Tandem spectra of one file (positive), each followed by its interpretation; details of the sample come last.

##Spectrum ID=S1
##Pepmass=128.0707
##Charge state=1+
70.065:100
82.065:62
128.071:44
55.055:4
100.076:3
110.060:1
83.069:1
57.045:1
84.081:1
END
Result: Composition C6H10NO2+; not identified further. Confidence 1.00. Retention time: 62 s. Collision energy 32.
Assigned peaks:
128.071 C6H10NO2+ (precursor)
82.065 C5H8N+
70.065 C4H8N+
55.055 C4H7+

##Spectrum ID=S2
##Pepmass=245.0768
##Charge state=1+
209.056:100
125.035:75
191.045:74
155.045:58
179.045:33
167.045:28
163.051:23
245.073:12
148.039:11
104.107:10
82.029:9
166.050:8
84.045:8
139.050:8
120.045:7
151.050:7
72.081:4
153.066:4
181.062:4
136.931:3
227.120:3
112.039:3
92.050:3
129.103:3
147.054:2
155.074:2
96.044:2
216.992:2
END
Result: Putatively Pseudouridine (C9H12N2O6, [M+H]+): OCC1OC(c2cnc(O)nc2O)C(O)C1O. Class: Nucleosides, nucleotides, and analogues / Nucleoside and nucleotide analogues. Retention time: 62 s. Collision energy 32.
Assigned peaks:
209.056 C9H9N2O4+
191.045 C9H7N2O3+
179.045 C8H7N2O3+
167.045 C7H7N2O3+
166.050 C8H8NO3+
163.051 C8H7N2O2+
155.045 C6H7N2O3+
153.066 C7H9N2O2+
151.050 C7H7N2O2+
148.039 C8H6NO2+
139.050 C6H7N2O2+
125.035 C5H5N2O2+
120.045 C7H6NO+
112.039 C5H6NO2+
96.044 C5H6NO+
92.050 C6H6N+
84.045 C4H6NO+
82.029 C4H4NO+

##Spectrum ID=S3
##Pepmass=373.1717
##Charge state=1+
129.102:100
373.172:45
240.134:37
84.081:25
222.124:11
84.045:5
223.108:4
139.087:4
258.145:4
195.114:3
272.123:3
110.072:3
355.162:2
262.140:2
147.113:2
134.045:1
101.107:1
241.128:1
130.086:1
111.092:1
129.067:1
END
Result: Composition C15H25N4O7+; not identified further. Confidence 1.00. Retention time: 62 s. Collision energy 32.
Chance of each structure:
Glu-Lys-Asp, NCCCCC(NC(=O)C(N)CCC(=O)O)C(=O)NC(CC(=O)O)C(=O)O as [M+H-H2O]+: 0.18
NCCCCC(NC(=O)C1CCC(=O)N1)C(=O)NC(CC(=O)O)C(=O)O as [M+H]+ (in silico): 0.05
other: 0.77
Assigned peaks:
373.172 C15H25N4O7+ (precursor)
258.145 C11H20N3O4+
240.134 C11H18N3O3+
223.108 C11H15N2O3+
222.124 C11H16N3O2+
139.087 C7H11N2O+
129.102 C6H13N2O+
84.081 C5H10N+
84.045 C4H6NO+

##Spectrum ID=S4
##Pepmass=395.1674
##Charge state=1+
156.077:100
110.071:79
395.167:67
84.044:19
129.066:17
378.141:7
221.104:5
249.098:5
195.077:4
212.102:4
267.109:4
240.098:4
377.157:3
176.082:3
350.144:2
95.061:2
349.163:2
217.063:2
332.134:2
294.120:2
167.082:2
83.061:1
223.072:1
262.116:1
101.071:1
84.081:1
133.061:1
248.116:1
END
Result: Ion C16H23N6O6+, likely [M+H]+ of C16H22N6O6; structure open. Confidence 0.91. Retention time: 62 s. Collision energy 32.
Chance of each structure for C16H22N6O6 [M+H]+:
NC(=O)CCC(NC(=O)C1CCC(=O)N1)C(=O)NC(Cc1cnc[nH]1)C(=O)O (in silico): 0.15
other: 0.85
Assigned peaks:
395.167 C16H23N6O6+ (precursor)
378.141 C16H20N5O6+
249.098 C11H13N4O3+
221.104 C10H13N4O2+
212.102 C9H14N3O3+
195.077 C9H11N2O3+
156.077 C6H10N3O2+
129.066 C5H9N2O2+
110.071 C5H8N3+
84.044 C4H6NO+

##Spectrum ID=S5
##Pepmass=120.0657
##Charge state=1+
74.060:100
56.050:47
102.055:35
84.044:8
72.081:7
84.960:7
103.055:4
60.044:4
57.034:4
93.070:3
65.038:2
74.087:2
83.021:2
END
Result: Ion C4H10NO3+, likely [M+H]+ of C4H9NO3; structure open. Class: Carboxylic acids and derivatives. Confidence 0.99. Retention time: 63 s. Collision energy 32.
Chance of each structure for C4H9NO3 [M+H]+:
threonine, CC(O)C(N)C(=O)O: 0.16
other: 0.84
Assigned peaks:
102.055 C4H8NO2+
84.044 C4H6NO+
74.060 C3H8NO+
56.050 C3H6N+

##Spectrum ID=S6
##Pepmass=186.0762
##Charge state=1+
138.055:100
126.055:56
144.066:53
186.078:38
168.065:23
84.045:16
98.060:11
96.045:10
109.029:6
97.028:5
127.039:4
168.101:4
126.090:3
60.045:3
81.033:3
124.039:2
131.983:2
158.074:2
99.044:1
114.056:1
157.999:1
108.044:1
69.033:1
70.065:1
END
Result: Composition C8H12NO4+; not identified further. Class: Organooxygen compounds. Confidence 1.00. Retention time: 63 s. Collision energy 32.
Assigned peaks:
186.078 C8H12NO4+ (precursor)
168.065 C8H10NO3+
144.066 C6H10NO3+
138.055 C7H8NO2+
127.039 C6H7O3+
126.055 C6H8NO2+
109.029 C6H5O2+
98.060 C5H8NO+
97.028 C5H5O2+
96.045 C5H6NO+
84.045 C4H6NO+

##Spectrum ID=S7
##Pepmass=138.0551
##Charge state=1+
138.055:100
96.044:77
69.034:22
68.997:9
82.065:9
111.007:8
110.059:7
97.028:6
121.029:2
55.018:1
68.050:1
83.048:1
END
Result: Composition C7H8NO2+; not identified further. Possibly formed in the source. Confidence 1.00. Retention time: 64 s. Collision energy 32.
Assigned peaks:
138.055 C7H8NO2+ (precursor)
110.059 C6H8NO+
97.028 C5H5O2+
96.044 C5H6NO+
82.065 C5H8N+
69.034 C4H5O+
68.997 C3HO2+

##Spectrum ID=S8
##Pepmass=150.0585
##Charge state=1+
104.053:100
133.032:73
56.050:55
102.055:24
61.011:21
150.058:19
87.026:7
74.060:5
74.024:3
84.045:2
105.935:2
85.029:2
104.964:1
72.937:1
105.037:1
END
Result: Neutral formula C5H11NO2S ([M+H]+); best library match Methionine, SMILES CSCCC(N)C(=O)O. Retention time: 64 s. Collision energy 32.
Assigned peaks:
150.058 C5H12NO2S+ (precursor)
133.032 C5H9O2S+
105.037 C4H9OS+
104.053 C4H10NS+
102.055 C4H8NO2+
87.026 C4H7S+
85.029 C4H5O2+
84.045 C4H6NO+
74.060 C3H8NO+
74.024 C2H4NO2+
61.011 C2H5S+
56.050 C3H6N+

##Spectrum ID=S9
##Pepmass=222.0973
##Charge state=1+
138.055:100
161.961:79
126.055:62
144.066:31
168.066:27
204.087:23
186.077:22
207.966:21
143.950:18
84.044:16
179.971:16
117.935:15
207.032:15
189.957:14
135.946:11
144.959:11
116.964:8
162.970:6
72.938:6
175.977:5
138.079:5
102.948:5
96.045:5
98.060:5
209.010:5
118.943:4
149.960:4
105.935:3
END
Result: Ion C8H16NO6+, likely [M+H]+ of C8H15NO6; structure open. Confidence 0.99. Retention time: 64 s. Collision energy 32.
Chance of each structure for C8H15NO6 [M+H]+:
N-acetylglucosamine, CC(=O)NC1C(O)OC(CO)C(O)C1O: 0.10
N-Acetyl-D-Mannosamine, CC(=O)NC(C=O)C(O)C(O)C(O)CO: 0.09
other: 0.81
Assigned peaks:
204.087 C8H14NO5+
186.077 C8H12NO4+
168.066 C8H10NO3+
144.066 C6H10NO3+
138.055 C7H8NO2+
126.055 C6H8NO2+
98.060 C5H8NO+
96.045 C5H6NO+
84.044 C4H6NO+

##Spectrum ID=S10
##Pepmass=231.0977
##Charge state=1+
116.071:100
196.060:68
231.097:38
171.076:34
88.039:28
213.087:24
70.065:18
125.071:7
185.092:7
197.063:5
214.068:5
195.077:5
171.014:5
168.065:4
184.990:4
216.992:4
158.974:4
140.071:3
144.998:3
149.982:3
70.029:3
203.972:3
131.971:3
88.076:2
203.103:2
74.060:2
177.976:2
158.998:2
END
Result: Composition C9H15N2O5+; not identified further. Confidence 1.00. Retention time: 65 s. Collision energy 32.
Assigned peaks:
231.097 C9H15N2O5+ (precursor)
213.087 C9H13N2O4+
196.060 C9H10NO4+
195.077 C9H11N2O3+
185.092 C8H13N2O3+
171.076 C7H11N2O3+
168.065 C8H10NO3+
125.071 C6H9N2O+
116.071 C5H10NO2+
88.039 C3H6NO2+
70.065 C4H8N+

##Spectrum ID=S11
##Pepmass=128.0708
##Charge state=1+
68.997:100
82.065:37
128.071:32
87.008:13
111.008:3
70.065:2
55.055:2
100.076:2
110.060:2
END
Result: Ion C6H10NO2+, likely [M+H]+ of C6H9NO2; structure open. Confidence 0.85. Retention time: 66 s. Collision energy 32.
Assigned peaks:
128.071 C6H10NO2+ (precursor)
82.065 C5H8N+
68.997 C3HO2+

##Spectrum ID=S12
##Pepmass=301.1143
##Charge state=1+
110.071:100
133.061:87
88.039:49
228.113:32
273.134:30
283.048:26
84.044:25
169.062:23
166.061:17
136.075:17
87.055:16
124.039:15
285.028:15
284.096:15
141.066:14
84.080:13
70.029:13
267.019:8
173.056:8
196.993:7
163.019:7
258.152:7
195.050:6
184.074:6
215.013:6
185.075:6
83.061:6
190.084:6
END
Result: Composition C11H17N4O6+; not identified further. Confidence 1.00. Retention time: 66 s. Collision energy 32.
Assigned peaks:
173.056 C6H9N2O4+
169.062 C7H9N2O3+
166.061 C7H8N3O2+
141.066 C6H9N2O2+
136.075 C8H10NO+
133.061 C4H9N2O3+
124.039 C6H6NO2+
110.071 C5H8N3+
88.039 C3H6NO2+
87.055 C3H7N2O+
84.080 C5H10N+
84.044 C4H6NO+
83.061 C4H7N2+
70.029 C3H4NO+

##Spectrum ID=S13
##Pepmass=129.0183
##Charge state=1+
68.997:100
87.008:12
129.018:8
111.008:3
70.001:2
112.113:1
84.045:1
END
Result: Composition C5H5O4+; not identified further. Possibly formed in the source. Confidence 0.99. Retention time: 66 s. Collision energy 32.
Assigned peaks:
129.018 C5H5O4+ (precursor)
87.008 C3H3O3+
68.997 C3HO2+

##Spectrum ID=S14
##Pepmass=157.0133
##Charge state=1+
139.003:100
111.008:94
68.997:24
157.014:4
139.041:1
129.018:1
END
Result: Composition C6H5O5+; not identified further. Possibly formed in the source. Confidence 1.00. Retention time: 66 s. Collision energy 32.
Assigned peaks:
157.014 C6H5O5+ (precursor)
111.008 C5H3O3+
68.997 C3HO2+

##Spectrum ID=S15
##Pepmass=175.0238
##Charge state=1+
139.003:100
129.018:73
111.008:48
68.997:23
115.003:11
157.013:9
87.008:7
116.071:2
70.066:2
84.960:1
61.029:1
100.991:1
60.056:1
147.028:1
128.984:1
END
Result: Composition C6H7O6+; not identified further. Possibly formed in the source. Confidence 1.00. Retention time: 66 s. Collision energy 32.
Assigned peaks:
157.013 C6H5O5+
129.018 C5H5O4+
115.003 C4H3O4+
111.008 C5H3O3+
87.008 C3H3O3+
68.997 C3HO2+

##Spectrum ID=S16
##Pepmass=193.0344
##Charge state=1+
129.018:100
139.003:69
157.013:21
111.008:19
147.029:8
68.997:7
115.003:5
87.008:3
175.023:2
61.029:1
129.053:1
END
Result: Citric acid, C6H8O7, [M+H]+, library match (level 2). SMILES O=C(O)CC(O)(CC(=O)O)C(=O)O. Retention time: 66 s. Collision energy 32.
Assigned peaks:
157.013 C6H5O5+
147.029 C5H7O5+
129.018 C5H5O4+
115.003 C4H3O4+
111.008 C5H3O3+
87.008 C3H3O3+
68.997 C3HO2+

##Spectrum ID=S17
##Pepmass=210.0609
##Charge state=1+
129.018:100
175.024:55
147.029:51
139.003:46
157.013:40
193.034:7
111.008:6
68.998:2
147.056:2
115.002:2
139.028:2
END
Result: [M+NH4]+, C6H8O7, O=C(O)CC(O)(CC(=O)O)C(=O)O, Citric acid [level 2]. Belongs to Organic acids and derivatives > Carboxylic acids and derivatives. Retention time: 66 s. Collision energy 32.
Assigned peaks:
193.034 C6H9O7+
175.024 C6H7O6+
157.013 C6H5O5+
147.029 C5H7O5+
129.018 C5H5O4+
115.002 C4H3O4+
111.008 C5H3O3+
68.998 C3HO2+

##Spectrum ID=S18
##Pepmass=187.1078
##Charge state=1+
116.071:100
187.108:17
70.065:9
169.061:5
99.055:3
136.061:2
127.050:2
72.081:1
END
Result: Composition C8H15N2O3+; not identified further. Confidence 1.00. Retention time: 66 s. Collision energy 32.
Assigned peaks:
187.108 C8H15N2O3+ (precursor)
116.071 C5H10NO2+
70.065 C4H8N+

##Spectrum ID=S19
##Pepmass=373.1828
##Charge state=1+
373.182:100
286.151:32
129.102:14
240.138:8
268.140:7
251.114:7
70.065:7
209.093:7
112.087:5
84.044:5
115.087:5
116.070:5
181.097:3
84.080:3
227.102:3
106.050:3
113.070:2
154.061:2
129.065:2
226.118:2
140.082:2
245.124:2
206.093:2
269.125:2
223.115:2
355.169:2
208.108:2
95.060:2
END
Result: Ion C14H25N6O6+, likely [M+H]+ of C14H24N6O6; structure open. Confidence 0.98. Retention time: 67 s. Collision energy 32.
Assigned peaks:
373.182 C14H25N6O6+ (precursor)
286.151 C11H20N5O4+
269.125 C11H17N4O4+
268.140 C11H18N5O3+
251.114 C11H15N4O3+
245.124 C9H17N4O4+
227.102 C10H15N2O4+
209.093 C10H13N2O3+
208.108 C10H14N3O2+
206.093 C10H12N3O2+
181.097 C9H13N2O2+
154.061 C6H8N3O2+
140.082 C6H10N3O+
129.102 C6H13N2O+
129.065 C5H9N2O2+
116.070 C5H10NO2+
115.087 C5H11N2O+
113.070 C5H9N2O+
112.087 C5H10N3+
106.050 C3H8NO3+
95.060 C5H7N2+
84.080 C5H10N+
84.044 C4H6NO+
70.065 C4H8N+

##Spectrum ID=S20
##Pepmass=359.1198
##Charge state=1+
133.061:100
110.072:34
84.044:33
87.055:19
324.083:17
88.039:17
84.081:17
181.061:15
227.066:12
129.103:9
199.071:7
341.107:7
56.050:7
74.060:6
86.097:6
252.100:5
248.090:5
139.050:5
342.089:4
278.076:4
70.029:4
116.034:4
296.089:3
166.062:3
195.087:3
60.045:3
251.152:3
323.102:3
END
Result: Ion C13H19N4O8+, likely [M+H]+ of C13H18N4O8; structure open. Confidence 0.99. Retention time: 70 s. Collision energy 32.
Chance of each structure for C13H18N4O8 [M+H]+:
NC(=O)CC(NC(=O)C(CC(=O)O)NC(=O)C1CCC(=O)N1)C(=O)O (in silico): 0.19
other: 0.81
Assigned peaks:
324.083 C13H14N3O7+
227.066 C9H11N2O5+
199.071 C8H11N2O4+
181.061 C8H9N2O3+
139.050 C6H7N2O2+
133.061 C4H9N2O3+
129.103 C6H13N2O+
110.072 C5H8N3+
88.039 C3H6NO2+
87.055 C3H7N2O+
86.097 C5H12N+
84.081 C5H10N+
84.044 C4H6NO+
74.060 C3H8NO+
56.050 C3H6N+

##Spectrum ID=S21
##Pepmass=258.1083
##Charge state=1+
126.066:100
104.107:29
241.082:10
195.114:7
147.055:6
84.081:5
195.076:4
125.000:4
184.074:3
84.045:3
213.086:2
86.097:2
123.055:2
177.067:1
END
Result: Ion C10H16N3O5+, likely [M+H]+ of C10H15N3O5; structure open. Confidence 0.99. Retention time: 70 s. Collision energy 32.
Chance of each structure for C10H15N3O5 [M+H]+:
5-Methylcytidine, Cc1cn(C2OC(CO)C(O)C2O)c(=O)nc1N: 0.23
Cc1cnc(=O)[nH]c1NC1OC(CO)C(O)C1O: 0.09
other: 0.68
Assigned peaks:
241.082 C10H13N2O5+
147.055 C8H7N2O+
126.066 C5H8N3O+
84.081 C5H10N+

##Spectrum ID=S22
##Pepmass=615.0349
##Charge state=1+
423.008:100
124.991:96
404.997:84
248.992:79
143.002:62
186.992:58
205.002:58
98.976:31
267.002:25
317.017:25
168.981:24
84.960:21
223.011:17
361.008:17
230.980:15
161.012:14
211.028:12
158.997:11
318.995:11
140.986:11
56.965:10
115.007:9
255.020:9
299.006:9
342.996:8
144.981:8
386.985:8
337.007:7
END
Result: Unassigned. Retention time: 70 s. Collision energy 32.

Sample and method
Organism or sample type: Homo sapiens
MS platform: Thermo Q Exactive HF-X Orbitrap
Sample metadata: material: seminal plasma; clinical group: normal semen quality; birth outcome: Live birth; chromatography: Reversed phase; Acquity UPLC HSS T3 C18 (100 x 2.1mm, 1.8um)
Dataset: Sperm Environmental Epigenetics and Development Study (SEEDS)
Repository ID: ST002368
